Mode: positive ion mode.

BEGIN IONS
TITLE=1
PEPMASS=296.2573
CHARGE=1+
57.070 41 C4H9+
67.054 66 C5H7+
69.070 30 C5H9+
81.070 100 C6H9+
83.085 50 C6H11+
85.065 53 C5H9O+
93.070 37 C7H9+
95.085 78 C7H11+
109.101 40 C8H13+
121.101 39
123.116 37 C9H15+
161.132 55 C12H17+
277.215 46
279.231 81 C18H31O2+ (NH3 lost)
END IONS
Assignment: Ion formula C18H34NO2+; adduct and structure open. RT 373 s.

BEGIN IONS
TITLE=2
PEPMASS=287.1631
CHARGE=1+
95.049 17 C6H7O+
105.070 7 C8H9+
113.059 13 C6H9O2+
119.085 8 C9H11+
123.044 17 C7H7O2+
141.054 13 C7H9O3+
145.101 15 C11H13+
147.116 100 C11H15+
148.120 6
161.096 11 C11H13O+
223.147 5 C17H19+ (CH2O2 + H2O lost)
251.142 12 C18H19O+ (2 H2O lost)
269.153 23 C18H21O2+ (H2O lost)
287.163 58 C18H23O3+ (precursor)
END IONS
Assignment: Ion formula C18H23O3+; adduct and structure open. RT 373 s.

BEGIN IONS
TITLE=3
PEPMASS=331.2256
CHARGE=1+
81.070 25 C6H9+
95.049 53 C6H7O+
95.085 36 C7H11+
107.085 30 C8H11+
109.101 100 C8H13+
121.101 36
123.044 53 C7H7O2+
135.117 46 C10H15+
141.054 62 C7H9O3+
189.163 42 C14H21+
191.179 46 C14H23+
295.205 51 C21H27O+ (2 H2O lost)
313.215 76 C21H29O2+ (H2O lost)
331.225 66 C21H31O3+ (precursor)
END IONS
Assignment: Ion formula C21H31O3+; adduct and structure open. Likely class: Prenol lipids. RT 372 s.

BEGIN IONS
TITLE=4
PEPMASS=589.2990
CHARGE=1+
70.065 100 C4H8N+
116.070 8 C5H10NO2+
120.080 12 C8H10N+
169.133 41 C9H17N2O+
197.128 14 C10H17N2O2+
213.123 9 C10H17N2O3+
343.117 11
365.185 24 C22H25N2O3+
393.180 27 C23H25N2O4+
432.192 14
450.203 15
561.305 13 C32H41N4O5+ (CO lost)
572.237 9
589.299 16 C33H41N4O6+ (precursor)
END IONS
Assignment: C33H41N4O6+; most likely C33H40N4O6 as [M+H]+. No structure assigned. RT 371 s.
Ranked candidates for C33H40N4O6 [M+H]+: CC(C)C1NC(=O)C2CCCN2C(=O)C(Cc2ccccc2)NC(=O)C(Cc2ccccc2)OC(=O)C2CCCN2C1=O (in silico), p=21%; other, p=79%

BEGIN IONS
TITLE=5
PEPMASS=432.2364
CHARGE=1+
74.060 30 C3H8NO+
102.055 66 C4H8NO2+
105.070 25 C8H9+
120.044 34 C7H6NO+
120.065 41 C4H10NO3+
227.179 23 C17H23+
267.173 33 C19H23O+
277.158 58
287.200 48 C19H27O2+
295.168 58 C20H23O2+
313.179 39 C20H25O3+
386.231 30 C23H32NO4+ (CH2O2 lost)
414.226 51 C24H32NO5+ (H2O lost)
432.236 100 C24H34NO6+ (precursor)
END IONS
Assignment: Ion formula C24H34NO6+; adduct and structure open. RT 374 s.

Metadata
Source: Alternaria
Acquired on: Q Exactive
This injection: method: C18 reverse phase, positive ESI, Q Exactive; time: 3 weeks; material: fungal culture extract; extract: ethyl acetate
Study: Chemical and Genetic Fungal Diversity
Accession: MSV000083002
